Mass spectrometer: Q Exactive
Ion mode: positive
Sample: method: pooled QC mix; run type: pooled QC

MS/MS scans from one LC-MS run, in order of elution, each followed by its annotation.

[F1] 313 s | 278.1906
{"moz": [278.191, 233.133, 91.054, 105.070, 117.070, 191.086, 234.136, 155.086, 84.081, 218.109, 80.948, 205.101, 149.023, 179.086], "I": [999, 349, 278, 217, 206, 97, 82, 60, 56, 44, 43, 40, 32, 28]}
The ion is C20H24N+. Likely class: Dibenzocycloheptenes. Confidence 1.00.
Peak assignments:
84.081 = C5H10N+ (loss of C15H14)
91.054 = C7H7+ (loss of C13H17N)
105.070 = C8H9+ (loss of C12H15N)
117.070 = C9H9+ (loss of C11H15N)
155.086 = C12H11+ (loss of C8H13N)
179.086 = C14H11+ (loss of C6H13N)
191.086 = C15H11+ (loss of C5H13N)
205.101 = C16H13+ (loss of C4H11N)
218.109 = C17H14+•
233.133 = C18H17+ (loss of C2H7N)
278.191 = precursor

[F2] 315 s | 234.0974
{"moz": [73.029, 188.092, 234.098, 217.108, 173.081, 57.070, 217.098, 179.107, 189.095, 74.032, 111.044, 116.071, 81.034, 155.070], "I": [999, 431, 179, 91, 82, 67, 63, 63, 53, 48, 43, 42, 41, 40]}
The ion is C9H16NO6+. Confidence 0.97.
Candidates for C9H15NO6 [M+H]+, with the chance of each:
2-[bis(2-formyloxyethyl)amino]ethyl formate, O=COCCN(CCOC=O)CCOC=O, p=0.17
2-[(1-carboxy-2-methylpropyl)amino]butanedioic acid, CC(C)C(NC(CC(=O)O)C(=O)O)C(=O)O, p=0.04
2-[[(1S)-1-carboxyethyl]amino]hexanedioic acid, CC(NC(CCCC(=O)O)C(=O)O)C(=O)O, p=0.03
something else, p=0.76
Peak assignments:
57.070 = C4H9+ (loss of C5H7NO6)
73.029 = C3H5O2+ (loss of C6H11NO4)
81.034 = C5H5O+ (loss of C4H11NO5)
111.044 = C6H7O2+ (loss of C3H9NO4)
116.071 = C5H10NO2+ (loss of C4H6O4)
173.081 = C8H13O4+ (loss of CH3NO2)
188.092 = C8H14NO4+ (loss of CH2O2)
234.098 = precursor

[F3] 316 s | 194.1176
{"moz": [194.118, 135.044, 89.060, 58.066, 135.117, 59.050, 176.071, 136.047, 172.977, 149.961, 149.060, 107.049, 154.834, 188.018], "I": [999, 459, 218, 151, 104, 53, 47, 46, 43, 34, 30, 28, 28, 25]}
The ion is C11H16NO2+. Confidence 0.99.
Candidates, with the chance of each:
(3-carboxyphenyl)methyl-trimethylazanium, C[N+](C)(C)Cc1cccc(C(=O)O)c1 as [M]+, p=0.22
(4-carboxyphenyl)methyl-trimethylazanium, C[N+](C)(C)Cc1ccc(C(=O)O)cc1 as [M]+, p=0.17
1,3-Benzodioxolylbutanamine, CCC(N)Cc1ccc2c(c1)OCO2 as [M+H]+, p=0.11
C[N+](C)(C)CC(=O)c1ccc(O)cc1 as [M]+ (in silico), p=0.03
something else, p=0.47
Peak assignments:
58.066 = C3H8N+ (loss of C8H8O2)
59.050 = C3H7O+ (loss of C8H9NO)
107.049 = C7H7O+ (loss of C4H9NO)
135.044 = C8H7O2+ (loss of C3H9N)
135.117 = C10H15+ (loss of CHNO2)
149.060 = C9H9O2+ (loss of C2H7N)
194.118 = precursor

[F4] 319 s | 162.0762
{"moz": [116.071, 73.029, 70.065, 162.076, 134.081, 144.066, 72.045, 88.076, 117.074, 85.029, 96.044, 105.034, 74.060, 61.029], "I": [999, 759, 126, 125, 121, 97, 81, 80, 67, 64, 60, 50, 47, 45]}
The ion is C6H12NO4+. Confidence 1.00.
Peak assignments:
61.029 = C2H5O2+ (loss of C4H7NO2)
70.065 = C4H8N+ (loss of C2H4O4)
72.045 = C3H6NO+ (loss of C3H6O3)
73.029 = C3H5O2+ (loss of C3H7NO2)
74.060 = C3H8NO+ (loss of C3H4O3)
85.029 = C4H5O2+ (loss of C2H7NO2)
88.076 = C4H10NO+ (loss of C2H2O3)
96.044 = C5H6NO+ (loss of CH6O3)
116.071 = C5H10NO2+ (loss of CH2O2)
134.081 = C5H12NO3+ (loss of CO)
144.066 = C6H10NO3+ (loss of H2O)
162.076 = precursor

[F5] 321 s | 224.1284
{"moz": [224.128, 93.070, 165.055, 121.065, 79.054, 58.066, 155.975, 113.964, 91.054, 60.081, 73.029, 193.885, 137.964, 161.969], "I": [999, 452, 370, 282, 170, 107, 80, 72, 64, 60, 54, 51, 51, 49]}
The ion is C12H18NO3+. Confidence 1.00.
Candidates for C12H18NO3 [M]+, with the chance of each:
tyrosine betaine, C[N+](C)(C)C(Cc1ccc(O)cc1)C(=O)O, p=0.10
C[N+](C)(C)CC(OC(=O)O)c1ccccc1 (in silico), p=0.05
something else, p=0.85
Peak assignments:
58.066 = C3H8N+ (loss of C9H10O3)
60.081 = C3H10N+ (loss of C9H8O3)
73.029 = C3H5O2+ (loss of C9H13NO)
79.054 = C6H7+ (loss of C6H11NO3)
91.054 = C7H7+ (loss of C5H11NO3)
93.070 = C7H9+ (loss of C5H9NO3)
121.065 = C8H9O+ (loss of C4H9NO2)
165.055 = C9H9O3+ (loss of C3H9N)
224.128 = precursor

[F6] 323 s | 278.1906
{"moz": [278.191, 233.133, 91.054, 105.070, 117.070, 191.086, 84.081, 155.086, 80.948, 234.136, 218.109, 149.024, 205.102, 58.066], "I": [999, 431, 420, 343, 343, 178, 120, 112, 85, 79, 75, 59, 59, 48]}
The ion is C20H24N+. Likely class: Dibenzocycloheptenes. Confidence 1.00.
Peak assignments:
58.066 = C3H8N+
84.081 = C5H10N+ (loss of C15H14)
91.054 = C7H7+ (loss of C13H17N)
105.070 = C8H9+ (loss of C12H15N)
117.070 = C9H9+ (loss of C11H15N)
155.086 = C12H11+ (loss of C8H13N)
191.086 = C15H11+ (loss of C5H13N)
205.102 = C16H13+ (loss of C4H11N)
218.109 = C17H14+•
233.133 = C18H17+ (loss of C2H7N)
278.191 = precursor

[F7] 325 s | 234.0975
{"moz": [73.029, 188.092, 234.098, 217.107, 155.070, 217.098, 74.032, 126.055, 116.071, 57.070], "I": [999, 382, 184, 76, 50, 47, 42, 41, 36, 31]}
The ion is C9H16NO6+. Likely class: Carboxylic acids and derivatives. Confidence 0.99.
Candidates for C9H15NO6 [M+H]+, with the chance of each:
2-[bis(2-formyloxyethyl)amino]ethyl formate, O=COCCN(CCOC=O)CCOC=O, p=0.42
3-[bis(2-formyloxyethyl)amino]propanoic acid, O=COCCN(CCOC=O)CCC(=O)O, p=0.05
3-[bis(2-carboxyethyl)amino]propanoic acid, O=C(O)CCN(CCC(=O)O)CCC(=O)O, p=0.04
something else, p=0.49
Peak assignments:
73.029 = C3H5O2+ (loss of C6H11NO4)
126.055 = C6H8NO2+ (loss of C3H8O4)
155.070 = C8H11O3+ (loss of CH5NO3)
188.092 = C8H14NO4+ (loss of CH2O2)
234.098 = precursor

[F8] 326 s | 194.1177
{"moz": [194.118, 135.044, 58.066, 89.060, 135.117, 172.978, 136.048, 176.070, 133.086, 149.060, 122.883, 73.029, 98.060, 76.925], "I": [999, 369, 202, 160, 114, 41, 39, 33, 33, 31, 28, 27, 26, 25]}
The ion is C11H16NO2+. Confidence 0.99.
Candidates, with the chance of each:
(3-carboxyphenyl)methyl-trimethylazanium, C[N+](C)(C)Cc1cccc(C(=O)O)c1 as [M]+, p=0.22
(4-carboxyphenyl)methyl-trimethylazanium, C[N+](C)(C)Cc1ccc(C(=O)O)cc1 as [M]+, p=0.17
1,3-Benzodioxolylbutanamine, CCC(N)Cc1ccc2c(c1)OCO2 as [M+H]+, p=0.11
C[N+](C)(C)CC(=O)c1ccc(O)cc1 as [M]+ (in silico), p=0.03
something else, p=0.47
Peak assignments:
58.066 = C3H8N+ (loss of C8H8O2)
73.029 = C3H5O2+ (loss of C8H11N)
98.060 = C5H8NO+ (loss of C6H8O)
135.044 = C8H7O2+ (loss of C3H9N)
135.117 = C10H15+ (loss of CHNO2)
149.060 = C9H9O2+ (loss of C2H7N)
194.118 = precursor

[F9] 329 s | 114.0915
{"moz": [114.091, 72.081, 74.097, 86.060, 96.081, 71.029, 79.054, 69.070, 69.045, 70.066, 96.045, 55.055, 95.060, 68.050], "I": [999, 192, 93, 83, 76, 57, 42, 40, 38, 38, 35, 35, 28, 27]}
The ion is C6H12NO+. Confidence 1.00.
Peak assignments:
55.055 = C4H7+ (loss of C2H5NO)
68.050 = C4H6N+ (loss of C2H6O)
69.070 = C5H9+ (loss of CH3NO)
70.066 = C4H8N+ (loss of C2H4O)
72.081 = C4H10N+ (loss of C2H2O)
79.054 = C6H7+ (loss of H2O + NH3)
86.060 = C4H8NO+ (loss of C2H4)
96.081 = C6H10N+ (loss of H2O)
114.091 = precursor

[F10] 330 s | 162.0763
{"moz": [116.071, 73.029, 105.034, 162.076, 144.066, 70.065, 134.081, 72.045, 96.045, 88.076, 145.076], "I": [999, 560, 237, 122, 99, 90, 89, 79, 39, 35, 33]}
The ion is C6H12NO4+. Confidence 1.00.
Peak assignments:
70.065 = C4H8N+ (loss of C2H4O4)
72.045 = C3H6NO+ (loss of C3H6O3)
73.029 = C3H5O2+ (loss of C3H7NO2)
116.071 = C5H10NO2+ (loss of CH2O2)
134.081 = C5H12NO3+ (loss of CO)
144.066 = C6H10NO3+ (loss of H2O)
162.076 = precursor

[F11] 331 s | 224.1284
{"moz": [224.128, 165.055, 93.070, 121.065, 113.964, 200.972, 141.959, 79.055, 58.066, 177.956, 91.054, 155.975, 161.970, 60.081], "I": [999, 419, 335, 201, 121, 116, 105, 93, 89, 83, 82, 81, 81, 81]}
The ion is C12H18NO3+. Confidence 1.00.
Peak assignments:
58.066 = C3H8N+ (loss of C9H10O3)
60.081 = C3H10N+ (loss of C9H8O3)
79.055 = C6H7+ (loss of C6H11NO3)
91.054 = C7H7+ (loss of C5H11NO3)
93.070 = C7H9+ (loss of C5H9NO3)
121.065 = C8H9O+ (loss of C4H9NO2)
165.055 = C9H9O3+ (loss of C3H9N)
224.128 = precursor

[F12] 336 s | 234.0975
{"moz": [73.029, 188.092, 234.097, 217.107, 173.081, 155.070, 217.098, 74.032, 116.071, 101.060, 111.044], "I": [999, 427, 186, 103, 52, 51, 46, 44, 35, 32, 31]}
The ion is C9H16NO6+. Likely class: Carboxylic acids and derivatives. Confidence 0.99.
Candidates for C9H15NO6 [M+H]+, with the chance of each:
2-[bis(2-formyloxyethyl)amino]ethyl formate, O=COCCN(CCOC=O)CCOC=O, p=0.42
3-[bis(2-formyloxyethyl)amino]propanoic acid, O=COCCN(CCOC=O)CCC(=O)O, p=0.05
3-[bis(2-carboxyethyl)amino]propanoic acid, O=C(O)CCN(CCC(=O)O)CCC(=O)O, p=0.04
something else, p=0.49
Peak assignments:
73.029 = C3H5O2+ (loss of C6H11NO4)
155.070 = C8H11O3+ (loss of CH5NO3)
173.081 = C8H13O4+ (loss of CH3NO2)
188.092 = C8H14NO4+ (loss of CH2O2)
234.097 = precursor

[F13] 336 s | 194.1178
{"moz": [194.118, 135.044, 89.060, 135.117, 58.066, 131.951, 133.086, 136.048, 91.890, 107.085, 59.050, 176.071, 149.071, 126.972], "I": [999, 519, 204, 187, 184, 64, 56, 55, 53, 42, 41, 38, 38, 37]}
The ion is C11H16NO2+. Confidence 0.99.
Candidates, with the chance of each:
(3-carboxyphenyl)methyl-trimethylazanium, C[N+](C)(C)Cc1cccc(C(=O)O)c1 as [M]+, p=0.22
(4-carboxyphenyl)methyl-trimethylazanium, C[N+](C)(C)Cc1ccc(C(=O)O)cc1 as [M]+, p=0.17
1,3-Benzodioxolylbutanamine, CCC(N)Cc1ccc2c(c1)OCO2 as [M+H]+, p=0.11
C[N+](C)(C)CC(=O)c1ccc(O)cc1 as [M]+ (in silico), p=0.03
something else, p=0.47
Peak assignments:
58.066 = C3H8N+ (loss of C8H8O2)
59.050 = C3H7O+ (loss of C8H9NO)
107.085 = C8H11+ (loss of C3H5NO2)
135.044 = C8H7O2+ (loss of C3H9N)
135.117 = C10H15+ (loss of CHNO2)
194.118 = precursor

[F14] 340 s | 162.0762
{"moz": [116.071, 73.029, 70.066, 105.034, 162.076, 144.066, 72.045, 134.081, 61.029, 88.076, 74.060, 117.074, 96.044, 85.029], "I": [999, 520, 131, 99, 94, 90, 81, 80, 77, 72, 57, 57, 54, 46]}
The ion is C6H12NO4+. Confidence 1.00.
Peak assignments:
61.029 = C2H5O2+ (loss of C4H7NO2)
70.066 = C4H8N+ (loss of C2H4O4)
72.045 = C3H6NO+ (loss of C3H6O3)
73.029 = C3H5O2+ (loss of C3H7NO2)
74.060 = C3H8NO+ (loss of C3H4O3)
85.029 = C4H5O2+ (loss of C2H7NO2)
88.076 = C4H10NO+ (loss of C2H2O3)
96.044 = C5H6NO+ (loss of CH6O3)
116.071 = C5H10NO2+ (loss of CH2O2)
134.081 = C5H12NO3+ (loss of CO)
144.066 = C6H10NO3+ (loss of H2O)
162.076 = precursor

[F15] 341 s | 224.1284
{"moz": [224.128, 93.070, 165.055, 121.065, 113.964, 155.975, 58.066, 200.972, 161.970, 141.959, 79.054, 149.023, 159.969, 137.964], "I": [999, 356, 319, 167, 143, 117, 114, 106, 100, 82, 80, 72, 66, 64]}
The ion is C12H18NO3+. Confidence 1.00.
Peak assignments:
58.066 = C3H8N+ (loss of C9H10O3)
79.054 = C6H7+ (loss of C6H11NO3)
93.070 = C7H9+ (loss of C5H9NO3)
121.065 = C8H9O+ (loss of C4H9NO2)
165.055 = C9H9O3+ (loss of C3H9N)
224.128 = precursor

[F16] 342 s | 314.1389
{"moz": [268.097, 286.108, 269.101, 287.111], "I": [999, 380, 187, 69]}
[M+H]+ of C18H19NO4: Coumarin 314, CCOC(=O)c1cc2cc3c4c(c2oc1=O)CCCN4CCC3, or an isomer much like it. Confidence 0.93.
Candidates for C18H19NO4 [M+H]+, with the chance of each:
Coumarin 314, CCOC(=O)c1cc2cc3c4c(c2oc1=O)CCCN4CCC3, p=0.44
something else, p=0.56
Peak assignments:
268.097 = C16H14NO3+ (loss of C2H6O)
286.108 = C16H16NO4+ (loss of C2H4)

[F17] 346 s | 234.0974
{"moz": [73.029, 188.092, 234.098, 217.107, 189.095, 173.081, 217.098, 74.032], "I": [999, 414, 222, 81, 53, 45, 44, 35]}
The ion is C9H16NO6+. Confidence 0.99.
Candidates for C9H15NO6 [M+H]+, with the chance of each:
2-[bis(2-formyloxyethyl)amino]ethyl formate, O=COCCN(CCOC=O)CCOC=O, p=0.42
3-[bis(2-formyloxyethyl)amino]propanoic acid, O=COCCN(CCOC=O)CCC(=O)O, p=0.05
3-[bis(2-carboxyethyl)amino]propanoic acid, O=C(O)CCN(CCC(=O)O)CCC(=O)O, p=0.04
something else, p=0.49
Peak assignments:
73.029 = C3H5O2+ (loss of C6H11NO4)
173.081 = C8H13O4+ (loss of CH3NO2)
188.092 = C8H14NO4+ (loss of CH2O2)
234.098 = precursor

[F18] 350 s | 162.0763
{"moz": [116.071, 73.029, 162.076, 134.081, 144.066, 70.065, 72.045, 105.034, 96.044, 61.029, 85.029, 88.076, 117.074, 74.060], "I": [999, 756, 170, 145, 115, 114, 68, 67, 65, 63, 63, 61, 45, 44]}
The ion is C6H12NO4+. Confidence 1.00.
Peak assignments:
61.029 = C2H5O2+ (loss of C4H7NO2)
70.065 = C4H8N+ (loss of C2H4O4)
72.045 = C3H6NO+ (loss of C3H6O3)
73.029 = C3H5O2+ (loss of C3H7NO2)
74.060 = C3H8NO+ (loss of C3H4O3)
85.029 = C4H5O2+ (loss of C2H7NO2)
88.076 = C4H10NO+ (loss of C2H2O3)
96.044 = C5H6NO+ (loss of CH6O3)
116.071 = C5H10NO2+ (loss of CH2O2)
134.081 = C5H12NO3+ (loss of CO)
144.066 = C6H10NO3+ (loss of H2O)
162.076 = precursor

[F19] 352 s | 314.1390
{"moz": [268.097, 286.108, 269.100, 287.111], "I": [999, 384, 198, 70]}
Best structure, with high confidence: Coumarin 314, CCOC(=O)c1cc2cc3c4c(c2oc1=O)CCCN4CCC3 (C18H19NO4, [M+H]+). Likely class: Coumarins and derivatives. Confidence 0.94.
Candidates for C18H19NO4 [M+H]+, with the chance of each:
Coumarin 314, CCOC(=O)c1cc2cc3c4c(c2oc1=O)CCCN4CCC3, p=0.94
something else, p=0.06
Peak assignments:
268.097 = C16H14NO3+ (loss of C2H6O)
286.108 = C16H16NO4+ (loss of C2H4)

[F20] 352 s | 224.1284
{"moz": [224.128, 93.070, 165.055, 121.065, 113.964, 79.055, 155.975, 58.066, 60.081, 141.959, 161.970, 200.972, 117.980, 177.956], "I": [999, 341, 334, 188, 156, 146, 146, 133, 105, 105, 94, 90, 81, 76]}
The ion is C12H18NO3+. Confidence 1.00.
Peak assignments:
58.066 = C3H8N+ (loss of C9H10O3)
60.081 = C3H10N+ (loss of C9H8O3)
79.055 = C6H7+ (loss of C6H11NO3)
93.070 = C7H9+ (loss of C5H9NO3)
121.065 = C8H9O+ (loss of C4H9NO2)
165.055 = C9H9O3+ (loss of C3H9N)
224.128 = precursor

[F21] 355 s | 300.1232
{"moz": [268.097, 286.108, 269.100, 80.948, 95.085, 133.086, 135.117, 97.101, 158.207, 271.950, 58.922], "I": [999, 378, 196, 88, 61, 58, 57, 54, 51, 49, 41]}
C17H18NO4+; most likely C17H17NO4 as [M+H]+. No structure assigned. Confidence 0.87.
Peak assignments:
95.085 = C7H11+
97.101 = C7H13+
268.097 = C16H14NO3+ (loss of CH4O)
286.108 = C16H16NO4+ (loss of CH2)

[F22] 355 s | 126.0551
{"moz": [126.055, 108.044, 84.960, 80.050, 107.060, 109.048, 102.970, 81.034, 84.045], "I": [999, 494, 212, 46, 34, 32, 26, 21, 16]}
C6H8NO2+; most likely C6H7NO2 as [M+H]+. No structure assigned. Likely class: Phenols. Confidence 0.96.
Candidates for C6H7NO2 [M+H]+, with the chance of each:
4-aminobenzene-1,3-diol, Nc1ccc(O)cc1O, p=0.11
4-Aminocatechol, Nc1ccc(O)c(O)c1, p=0.11
3-aminobenzene-1,2-diol, Nc1cccc(O)c1O, p=0.07
2-aminobenzene-1,3-diol, Nc1c(O)cccc1O, p=0.05
aminohydroquinone, Nc1cc(O)ccc1O, p=0.04
something else, p=0.62
Peak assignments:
80.050 = C5H6N+ (loss of CH2O2)
81.034 = C5H5O+ (loss of CH3NO)
108.044 = C6H6NO+ (loss of H2O)
126.055 = precursor

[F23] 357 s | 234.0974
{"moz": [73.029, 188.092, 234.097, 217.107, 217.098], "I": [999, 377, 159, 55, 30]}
The ion is C9H16NO6+. Likely class: Carboxylic acids and derivatives. Confidence 0.99.
Candidates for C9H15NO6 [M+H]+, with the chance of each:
2-[bis(2-formyloxyethyl)amino]ethyl formate, O=COCCN(CCOC=O)CCOC=O, p=0.42
3-[bis(2-formyloxyethyl)amino]propanoic acid, O=COCCN(CCOC=O)CCC(=O)O, p=0.05
3-[bis(2-carboxyethyl)amino]propanoic acid, O=C(O)CCN(CCC(=O)O)CCC(=O)O, p=0.04
something else, p=0.49
Peak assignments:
73.029 = C3H5O2+ (loss of C6H11NO4)
188.092 = C8H14NO4+ (loss of CH2O2)
234.097 = precursor

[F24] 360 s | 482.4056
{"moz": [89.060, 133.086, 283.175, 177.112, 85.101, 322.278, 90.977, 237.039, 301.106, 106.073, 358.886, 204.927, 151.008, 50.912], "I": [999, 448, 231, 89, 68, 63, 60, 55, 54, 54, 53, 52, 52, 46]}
C25H56NO7+; most likely C25H52O7 as [M+NH4]+. No structure assigned. Likely class: Organooxygen compounds. Confidence 0.94.
Candidates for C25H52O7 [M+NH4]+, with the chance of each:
CCCCCCCCCCCCCOCCOCCOCCOCCOCCOCCO, p=0.30
CCCCCCCCCCCC(C)OCCOCCOCCOCCOCCOCCO (in silico), p=0.04
CC(C)CCCCCCCCCCOCCOCCOCCOCCOCCOCCO, p=0.03
something else, p=0.63
Peak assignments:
85.101 = C6H13+
283.175 = C12H27O7+ (loss of C13H29N)

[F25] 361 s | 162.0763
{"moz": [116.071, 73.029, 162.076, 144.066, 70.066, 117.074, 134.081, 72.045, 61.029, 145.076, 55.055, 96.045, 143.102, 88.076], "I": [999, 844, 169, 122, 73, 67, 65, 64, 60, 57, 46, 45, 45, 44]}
The ion is C6H12NO4+. Confidence 1.00.
Peak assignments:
55.055 = C4H7+ (loss of C2H5NO4)
61.029 = C2H5O2+ (loss of C4H7NO2)
70.066 = C4H8N+ (loss of C2H4O4)
72.045 = C3H6NO+ (loss of C3H6O3)
73.029 = C3H5O2+ (loss of C3H7NO2)
88.076 = C4H10NO+ (loss of C2H2O3)
96.045 = C5H6NO+ (loss of CH6O3)
116.071 = C5H10NO2+ (loss of CH2O2)
134.081 = C5H12NO3+ (loss of CO)
144.066 = C6H10NO3+ (loss of H2O)
162.076 = precursor

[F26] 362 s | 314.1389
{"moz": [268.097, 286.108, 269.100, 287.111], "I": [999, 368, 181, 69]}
Best structure, with high confidence: Coumarin 314, CCOC(=O)c1cc2cc3c4c(c2oc1=O)CCCN4CCC3 (C18H19NO4, [M+H]+). Likely class: Coumarins and derivatives. Confidence 0.94.
Candidates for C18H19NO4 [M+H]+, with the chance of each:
Coumarin 314, CCOC(=O)c1cc2cc3c4c(c2oc1=O)CCCN4CCC3, p=0.94
something else, p=0.06
Peak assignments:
268.097 = C16H14NO3+ (loss of C2H6O)
286.108 = C16H16NO4+ (loss of C2H4)

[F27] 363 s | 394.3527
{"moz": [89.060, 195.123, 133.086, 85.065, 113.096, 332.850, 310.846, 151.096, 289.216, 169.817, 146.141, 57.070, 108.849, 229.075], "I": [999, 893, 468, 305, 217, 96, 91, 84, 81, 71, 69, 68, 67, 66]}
C21H48NO5+; most likely C21H44O5 as [M+NH4]+. No structure assigned. Confidence 0.91.
Candidates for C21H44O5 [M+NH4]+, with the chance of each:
2-[2-[2-(2-tridecoxyethoxy)ethoxy]ethoxy]ethanol, CCCCCCCCCCCCCOCCOCCOCCOCCO, p=0.16
CCCCCCCCCCCC(C)OCCOCCOCCOCCO (in silico), p=0.03
something else, p=0.81
Peak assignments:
57.070 = C4H9+
85.065 = C5H9O+
113.096 = C7H13O+
151.096 = C6H15O4+
195.123 = C8H19O5+ (loss of C13H29N)

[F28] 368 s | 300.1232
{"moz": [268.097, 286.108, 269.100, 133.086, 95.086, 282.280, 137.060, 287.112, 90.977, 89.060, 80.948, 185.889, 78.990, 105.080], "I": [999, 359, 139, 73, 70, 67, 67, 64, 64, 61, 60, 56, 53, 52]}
C17H18NO4+; most likely C17H17NO4 as [M+H]+. No structure assigned. Confidence 0.91.
Candidates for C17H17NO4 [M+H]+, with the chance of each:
COC(=O)c1cc2cc3c4c(c2oc1=O)CCCN4CCC3 (in silico), p=0.20
something else, p=0.80
Peak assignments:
95.086 = C7H11+
137.060 = C8H9O2+ (loss of C9H9NO2)
268.097 = C16H14NO3+ (loss of CH4O)
286.108 = C16H16NO4+ (loss of CH2)

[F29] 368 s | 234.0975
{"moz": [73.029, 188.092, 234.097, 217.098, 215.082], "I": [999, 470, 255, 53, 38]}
The ion is C9H16NO6+. Confidence 0.99.
Candidates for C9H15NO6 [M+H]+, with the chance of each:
2-[bis(2-formyloxyethyl)amino]ethyl formate, O=COCCN(CCOC=O)CCOC=O, p=0.42
3-[bis(2-formyloxyethyl)amino]propanoic acid, O=COCCN(CCOC=O)CCC(=O)O, p=0.05
3-[bis(2-carboxyethyl)amino]propanoic acid, O=C(O)CCN(CCC(=O)O)CCC(=O)O, p=0.04
something else, p=0.49
Peak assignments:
73.029 = C3H5O2+ (loss of C6H11NO4)
188.092 = C8H14NO4+ (loss of CH2O2)
234.097 = precursor

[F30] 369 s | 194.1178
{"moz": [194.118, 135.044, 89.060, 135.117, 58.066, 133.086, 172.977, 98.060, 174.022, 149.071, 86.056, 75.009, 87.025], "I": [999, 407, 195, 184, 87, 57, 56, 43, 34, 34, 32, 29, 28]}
The ion is C11H16NO2+. Confidence 0.99.
Candidates, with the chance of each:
(3-carboxyphenyl)methyl-trimethylazanium, C[N+](C)(C)Cc1cccc(C(=O)O)c1 as [M]+, p=0.22
(4-carboxyphenyl)methyl-trimethylazanium, C[N+](C)(C)Cc1ccc(C(=O)O)cc1 as [M]+, p=0.17
1,3-Benzodioxolylbutanamine, CCC(N)Cc1ccc2c(c1)OCO2 as [M+H]+, p=0.11
C[N+](C)(C)CC(=O)c1ccc(O)cc1 as [M]+ (in silico), p=0.03
something else, p=0.47
Peak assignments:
58.066 = C3H8N+ (loss of C8H8O2)
98.060 = C5H8NO+ (loss of C6H8O)
135.044 = C8H7O2+ (loss of C3H9N)
135.117 = C10H15+ (loss of CHNO2)
194.118 = precursor

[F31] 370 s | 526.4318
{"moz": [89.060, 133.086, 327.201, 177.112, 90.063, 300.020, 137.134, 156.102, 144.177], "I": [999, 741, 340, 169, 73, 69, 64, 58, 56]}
C27H60NO8+; most likely C27H56O8 as [M+NH4]+. No structure assigned. Likely class: Organooxygen compounds. Confidence 0.97.
Candidates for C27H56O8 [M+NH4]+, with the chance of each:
CCCCCCCCCCCCCOCCOCCOCCOCCOCCOCCOCCO, p=0.19
CCCCCCCCCCCC(C)OCCOCCOCCOCCOCCOCCOCCO (in silico), p=0.10
something else, p=0.71
Peak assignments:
156.102 = C8H14NO2+
327.201 = C14H31O8+ (loss of C13H29N)

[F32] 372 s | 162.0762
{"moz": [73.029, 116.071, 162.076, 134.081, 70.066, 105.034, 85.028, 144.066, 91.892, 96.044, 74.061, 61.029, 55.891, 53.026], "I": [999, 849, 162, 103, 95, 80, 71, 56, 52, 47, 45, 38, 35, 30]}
The ion is C6H12NO4+. Confidence 1.00.
Peak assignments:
70.066 = C4H8N+ (loss of C2H4O4)
73.029 = C3H5O2+ (loss of C3H7NO2)
74.061 = C3H8NO+ (loss of C3H4O3)
85.028 = C4H5O2+ (loss of C2H7NO2)
96.044 = C5H6NO+ (loss of CH6O3)
116.071 = C5H10NO2+ (loss of CH2O2)
134.081 = C5H12NO3+ (loss of CO)
144.066 = C6H10NO3+ (loss of H2O)
162.076 = precursor

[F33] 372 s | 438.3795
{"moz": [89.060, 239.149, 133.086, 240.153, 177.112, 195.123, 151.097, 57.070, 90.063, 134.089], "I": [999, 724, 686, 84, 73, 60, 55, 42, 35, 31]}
C23H52NO6+; most likely C23H48O6 as [M+NH4]+. No structure assigned. Likely class: Organooxygen compounds. Confidence 0.90.
Candidates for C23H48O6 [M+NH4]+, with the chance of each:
2-[2-[2-[2-(2-tridecoxyethoxy)ethoxy]ethoxy]ethoxy]ethanol, CCCCCCCCCCCCCOCCOCCOCCOCCOCCO, p=0.13
CCCCCCCCCCCC(C)OCCOCCOCCOCCOCCO (in silico), p=0.08
CCCCCCCC(CCCCC)OCCOCCOCCOCCOCCO, p=0.03
something else, p=0.76
Peak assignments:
57.070 = C4H9+
151.097 = C6H15O4+
195.123 = C8H19O5+
239.149 = C10H23O6+ (loss of C13H29N)
